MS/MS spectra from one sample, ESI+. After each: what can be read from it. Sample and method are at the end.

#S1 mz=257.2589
**dominant** 72.081 [C4H10N+]; 239.248 [C15H31N2+]; 240.232 [C15H30NO+]
**intermediate** 58.066 [C3H8N+]; 86.061 [C4H8NO+]; 89.060; 104.108 [C5H14NO+]; 198.127; 234.957; 241.239
**minor** 84.960; 186.188; 216.953; 234.920
Call: C15H33N2O+; most likely C15H32N2O as [M+H]+. No structure assigned. Confidence 0.90. It comes off at 0.3 min.

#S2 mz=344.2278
**dominant** 89.060 [C4H9O2+]; 133.086 [C6H13O3+]
**intermediate** 86.097; 102.091; 177.115; 327.207
**minor** 70.066; 72.082; 123.118; 134.091; 328.209
Call: Ion formula C14H34NO8+; adduct and structure open. Confidence 1.00. It comes off at 0.3 min.

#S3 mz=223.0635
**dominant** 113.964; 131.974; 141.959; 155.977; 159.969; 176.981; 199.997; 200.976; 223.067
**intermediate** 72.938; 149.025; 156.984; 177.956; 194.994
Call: No annotation. It comes off at 1.4 min.

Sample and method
Mass spectrometer: Q Exactive
Preparation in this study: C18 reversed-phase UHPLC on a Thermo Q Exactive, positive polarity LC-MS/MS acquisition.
This injection: method: C18 RP-UHPLC, positive mode, Q Exactive; run type: pooled QC
Data set: ONR HumanStudy
Tags: Sleep
